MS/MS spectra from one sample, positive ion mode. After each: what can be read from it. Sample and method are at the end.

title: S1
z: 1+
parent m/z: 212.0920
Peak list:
peak 71.049 162 C4H7O+
peak 93.070 122 C7H9+
peak 95.049 227 C6H7O+
peak 95.086 60 C7H11+
peak 99.044 999 C5H7O2+
peak 100.048 65
peak 105.070 80 C8H9+
peak 107.086 93 C8H11+
peak 109.065 250 C7H9O+
peak 112.039 110 C5H6NO2+
peak 123.027 61
peak 133.102 125
peak 135.081 326 C9H11O+ (CH3NO3 lost)
peak 136.084 60
peak 149.060 96 C9H9O2+ (CH5NO2 lost)
peak 149.096 62
peak 150.092 57 C9H12NO+ (CH2O3 lost)
peak 151.112 99
peak 153.091 109 C9H13O2+ (CHNO2 lost)
peak 154.066 61
peak 166.086 193 C9H12NO2+ (CH2O2 lost)
peak 167.071 102 C9H11O3+ (CH3NO lost)
peak 168.081 105
peak 169.122 190
peak 177.091 95
peak 194.082 416 C10H12NO3+ (H2O lost)
peak 195.102 57
peak 212.092 72 C10H14NO4+ (precursor)
//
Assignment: C10H14NO4+; most likely C10H13NO4 as [M+H]+. No structure assigned. Confidence 0.92. Observed at 133 s.

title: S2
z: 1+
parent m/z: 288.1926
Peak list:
peak 55.055 14
peak 60.081 19
peak 70.065 15
peak 72.081 285 C4H10N+
peak 84.081 18
peak 86.097 245 C5H12N+
peak 99.044 20
peak 101.060 21
peak 105.070 14
peak 112.076 16
peak 116.071 36
peak 118.086 19
peak 129.103 999 C6H13N2O+
peak 130.066 31
peak 130.106 56
peak 132.102 148 C6H14NO2+
peak 143.118 134 C7H15N2O+
peak 157.097 244 C7H13N2O2+
peak 158.101 17
peak 165.091 15
peak 171.113 26
peak 175.076 21
peak 209.118 16
peak 229.098 16
peak 235.097 16
peak 237.113 25
peak 255.123 18
peak 272.091 15
//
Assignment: C13H26N3O4+; most likely C13H25N3O4 as [M+H]+. No structure assigned. Likely class: Carboxylic acids and derivatives. Confidence 0.97. Observed at 132 s.
Possible structures for C13H25N3O4 [M+H]+ (probability): Gly-Val-Leu, CC(C)CC(NC(=O)C(NC(=O)CN)C(C)C)C(=O)O 0.32; Gly-Val-Ile, CCC(C)C(NC(=O)C(NC(=O)CN)C(C)C)C(=O)O 0.07; not listed 0.61

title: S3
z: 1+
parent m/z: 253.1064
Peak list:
peak 87.044 63 C4H7O2+
peak 129.070 30
peak 131.086 41 C10H11+
peak 137.060 94 C8H9O2+
peak 139.087 44
peak 157.065 158 C11H9O+ (C2H8O4 lost)
peak 159.081 36
peak 163.076 70 C10H11O2+ (C3H6O3 lost)
peak 165.055 48 C9H9O3+ (C4H8O2 lost)
peak 174.068 32
peak 175.076 72 C11H11O2+ (C2H6O3 lost)
peak 177.091 46 C11H13O2+ (C2H4O3 lost)
peak 181.050 205 C9H9O4+ (C4H8O lost)
peak 185.060 34
peak 189.091 240 C12H13O2+ (CH2O2 + H2O lost)
peak 190.095 31
peak 191.070 46 C11H11O3+ (C2H6O2 lost)
peak 199.076 33
peak 205.086 279 C12H13O3+ (CH4O2 lost)
peak 206.089 35
peak 207.150 31
peak 217.086 443 C13H13O3+ (2 H2O lost)
peak 218.090 62
peak 235.097 999 C13H15O4+ (H2O lost)
peak 235.144 89
peak 236.101 135
peak 236.128 46
peak 253.106 306 C13H17O5+ (precursor)
//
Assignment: C13H17O5+; most likely C13H16O5 as [M+H]+. No structure assigned. Confidence 0.98. Observed at 129 s.

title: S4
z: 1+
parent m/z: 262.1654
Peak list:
peak 70.065 84
peak 81.070 484 C6H9+
peak 83.049 95 C5H7O+
peak 99.044 105 C5H7O2+
peak 101.060 270 C5H9O2+
peak 107.086 71 C8H11+
peak 111.081 114 C7H11O+
peak 116.071 463
peak 120.081 441
peak 121.101 70 C9H13+
peak 129.055 170 C6H9O3+
peak 139.076 105 C8H11O2+
peak 149.096 103 C10H13O+
peak 151.112 70 C10H15O+
peak 163.112 274 C11H15O+ (CH9NO4 lost)
peak 167.107 486 C10H15O2+ (C2H9NO3 lost)
peak 169.086 76 C9H13O3+ (C3H11NO2 lost)
peak 179.107 262 C11H15O2+ (CH9NO3 lost)
peak 181.123 102 C11H17O2+ (CH7NO3 lost)
peak 188.071 71
peak 191.107 349 C12H15O2+ (H9NO3 lost)
peak 197.118 431 C11H17O3+ (CH7NO2 lost)
peak 209.118 999 C12H17O3+ (2 H2O + NH3 lost)
peak 210.121 161
peak 227.128 458 C12H19O4+ (H2O + NH3 lost)
peak 245.139 940 C12H21O5+ (NH3 lost)
peak 246.142 127
peak 262.166 84 C12H24NO5+ (precursor)
//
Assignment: Composition C12H24NO5+; not identified further. Confidence 1.00. Observed at 133 s.

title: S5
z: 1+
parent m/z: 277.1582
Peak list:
peak 55.055 13
peak 61.011 34 C2H5S+
peak 70.066 431 C4H8N+
peak 71.069 16
peak 86.097 12 C5H12N+
peak 95.049 13
peak 99.044 20
peak 101.060 20
peak 118.069 999 C5H12NS+
peak 119.072 56
peak 120.065 14
peak 123.081 12
peak 139.076 44
peak 143.107 14
peak 147.092 13
peak 167.070 19
peak 179.107 10
peak 183.102 15
peak 207.102 21
peak 223.133 11
peak 225.112 19
peak 229.155 14 C11H21N2O3+ (CH4S lost)
peak 241.107 15
peak 241.144 10
peak 260.140 15
peak 261.124 15
peak 277.157 235 C12H25N2O3S+ (precursor)
//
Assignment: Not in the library, but it fragments like Met-Leu (CSCCC(N)C(=O)NC(CC(C)C)C(=O)O) offset by +14.0157 = +CH2. So [M+H]+ of C12H24N2O3S. Probably one more CH2 (methylated form or homolog); the site is not known. The formula is firmer than the structure. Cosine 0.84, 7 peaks. Observed at 131 s.

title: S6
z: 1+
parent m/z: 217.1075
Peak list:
peak 57.034 89 C3H5O+
peak 69.070 383 C5H9+
peak 72.081 81
peak 79.055 152 C6H7+
peak 86.097 75
peak 93.070 107 C7H9+
peak 95.086 58 C7H11+
peak 97.065 253 C6H9O+
peak 99.044 139 C5H7O2+
peak 111.081 122 C7H11O+
peak 115.076 105 C6H11O2+
peak 121.065 149 C8H9O+ (C2H8O4 lost)
peak 123.081 58 C8H11O+ (C2H6O4 lost)
peak 125.060 659 C7H9O2+ (C3H8O3 lost)
peak 137.097 60 C9H13O+ (CH4O4 lost)
peak 139.076 295 C8H11O2+ (C2H6O3 lost)
peak 143.071 999 C7H11O3+ (C3H6O2 lost)
peak 144.074 74
peak 146.118 81
peak 149.060 170 C9H9O2+ (CH8O3 lost)
peak 153.091 83 C9H13O2+ (CH2O2 + H2O lost)
peak 155.107 90 C9H15O2+ (CH2O3 lost)
peak 161.081 172 C7H13O4+ (C3H4O lost)
peak 165.091 133
peak 167.071 254 C9H11O3+ (CH6O2 lost)
peak 183.102 469
peak 199.097 110 C10H15O4+ (H2O lost)
peak 217.107 384 C10H17O5+ (precursor)
//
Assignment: Composition C10H17O5+; not identified further. Confidence 0.97. Observed at 132 s.

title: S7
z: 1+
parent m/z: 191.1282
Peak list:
peak 55.018 17
peak 59.050 85 C3H7O+
peak 79.054 14
peak 81.070 118 C6H9+
peak 85.029 17
peak 93.070 17
peak 95.086 147 C7H11+ (C2H8O4 lost)
peak 96.089 11
peak 97.065 733 C6H9O+ (C3H10O3 lost)
peak 98.068 45
peak 105.070 11
peak 107.086 10
peak 123.081 178 C8H11O+ (CH8O3 lost)
peak 124.084 14
peak 128.020 12
peak 133.065 13
peak 133.102 27
peak 135.081 95
peak 141.091 999 C8H13O2+ (CH6O2 lost)
peak 142.095 91
peak 173.117 22
peak 175.112 11
//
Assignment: C9H19O4+; most likely C9H18O4 as [M+H]+. No structure assigned. Confidence 0.96. Observed at 134 s.
Possible structures for C9H18O4 [M+H]+ (probability): 2-(methoxymethyl)-4,6-dimethyloxane-3,5-diol, COCC1OC(C)C(O)C(C)C1O 0.04; methyl (6S)-6,8-dihydroxyoctanoate, COC(=O)CCCCC(O)CCO 0.04; 2-(methoxymethyl)-5,6-dimethyloxane-3,4-diol, COCC1OC(C)C(C)C(O)C1O 0.04; not listed 0.88

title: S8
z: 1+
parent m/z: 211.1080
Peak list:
peak 59.050 282 C3H7O+
peak 71.049 94 C4H7O+
peak 93.070 89 C7H9+
peak 95.049 396 C6H7O+
peak 95.086 110 C7H11+
peak 98.060 82 C5H8NO+
peak 99.044 844 C5H7O2+
peak 105.034 186 C7H5O+
peak 109.065 203 C7H9O+
peak 116.071 92 C5H10NO2+ (C5H5NO lost)
peak 123.081 82 C8H11O+ (C2H4N2O2 lost)
peak 133.101 116
peak 135.081 140 C9H11O+ (CH4N2O2 lost)
peak 137.096 93 C9H13O+ (CH2N2O2 lost)
peak 149.060 318 C9H9O2+ (CH6N2O lost)
peak 149.116 119
peak 150.092 999 C9H12NO+ (CH3NO2 lost)
peak 151.095 113
peak 151.112 81
peak 153.091 152 C9H13O2+ (CH2N2O lost)
peak 167.071 189 C9H11O3+ (CH4N2 lost)
peak 168.102 276 C9H14NO2+ (HNCO lost)
peak 169.123 202
peak 176.071 293 C10H10NO2+ (H2O + NH3 lost)
peak 193.098 125 C10H13N2O2+ (H2O lost)
peak 193.134 86
peak 194.082 197 C10H12NO3+ (NH3 lost)
peak 211.108 131 C10H15N2O3+ (precursor)
//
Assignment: C10H15N2O3+; most likely C10H14N2O3 as [M+H]+. No structure assigned. Confidence 0.88. Observed at 130 s.

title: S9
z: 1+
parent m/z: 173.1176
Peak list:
peak 55.018 28
peak 67.055 14
peak 79.054 16
peak 81.070 180 C6H9+ (C3H8O3 lost)
peak 82.073 12
peak 85.029 21
peak 95.086 212 C7H11+ (C2H6O3 lost)
peak 96.089 18
peak 97.065 999 C6H9O+ (C3H8O2 lost)
peak 98.068 64
peak 99.080 10
peak 123.081 209 C8H11O+ (CH6O2 lost)
peak 124.084 19
peak 141.091 855 C8H13O2+ (CH4O lost)
peak 142.095 84
peak 156.102 21
peak 173.117 16 C9H17O3+ (precursor)
//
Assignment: C9H17O3+; most likely C9H16O3 as [M+H]+. No structure assigned. Confidence 0.96. Observed at 134 s.
Possible structures for C9H16O3 [M+H]+ (probability): methyl 3-(oxan-3-yl)propanoate, COC(=O)CCC1CCCOC1 0.11; not listed 0.89

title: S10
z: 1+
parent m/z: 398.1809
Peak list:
peak 70.066 75
peak 72.081 44
peak 84.081 52
peak 86.097 85
peak 97.065 23
peak 104.107 259
peak 110.071 18
peak 110.097 22
peak 111.044 32
peak 112.112 35
peak 116.071 59
peak 122.072 27
peak 128.071 19
peak 167.071 999 C9H11O3+
peak 168.074 89
peak 181.086 24
peak 184.074 246 C9H12O4+•
peak 191.071 32
peak 215.140 44
peak 229.155 24
peak 268.127 20
peak 312.084 20
peak 313.107 38
peak 314.113 20
peak 333.133 19
peak 345.134 59 C19H21O6+ (2 H2O + NH3 lost)
peak 345.171 21
peak 354.238 25
//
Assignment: Composition C19H28NO8+; not identified further. Confidence 0.95. Observed at 134 s.

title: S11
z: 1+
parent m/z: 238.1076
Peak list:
peak 59.050 36
peak 73.029 40
peak 89.060 120 C4H9O2+
peak 93.070 35
peak 109.065 33
peak 119.049 42 C8H7O+
peak 123.044 41 C7H7O2+
peak 133.086 42 C6H13O3+
peak 133.102 40
peak 135.044 41
peak 136.076 999 C8H10NO+
peak 137.079 93
peak 139.037 33
peak 139.087 36
peak 147.044 34 C9H7O2+ (C3H9NO2 lost)
peak 163.076 43
peak 164.107 47
peak 165.055 356 C9H9O3+ (C3H7NO lost)
peak 166.058 47
peak 179.118 39
peak 182.082 401 C9H12NO3+ (C3H4O lost)
peak 183.085 42
peak 192.102 377 C11H14NO2+ (CH2O2 lost)
peak 193.084 138
peak 193.106 55
peak 221.117 50
peak 221.129 52
peak 238.107 154 C12H16NO4+ (precursor)
//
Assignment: [M+H]+ of C12H15NO4; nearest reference CCC(=O)NC(Cc1ccc(O)cc1)C(=O)O, or a close isomer. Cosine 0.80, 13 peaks. Observed at 129 s.

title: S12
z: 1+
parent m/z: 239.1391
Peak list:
peak 73.029 21
peak 89.060 50
peak 95.049 35
peak 99.044 58 C5H7O2+
peak 101.060 23
peak 105.034 22
peak 107.061 59 C6H7N2+
peak 109.065 32
peak 111.081 54 C7H11O+
peak 121.101 25
peak 123.081 35
peak 133.086 25
peak 137.060 27
peak 139.123 73 C8H15N2+
peak 152.071 27
peak 163.075 35
peak 175.123 300 C11H15N2+ (CH2O2 + H2O lost)
peak 176.127 32
peak 179.107 19
peak 181.086 33
peak 194.082 41 C10H12NO3+ (C2H7N lost)
peak 205.123 25
peak 221.129 999 C12H17N2O2+ (H2O lost)
peak 222.112 21
peak 222.124 31
peak 222.133 126
peak 223.096 33
peak 239.139 247 C12H19N2O3+ (precursor)
//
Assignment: C12H19N2O3+; most likely C12H18N2O3 as [M+H]+. No structure assigned. Confidence 0.94. Observed at 135 s.

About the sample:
Species: Homo sapiens
MS platform: Q Exactive
Study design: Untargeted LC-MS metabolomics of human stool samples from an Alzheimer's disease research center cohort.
Material: stool
Project: U19 Stanford ADRC Samples
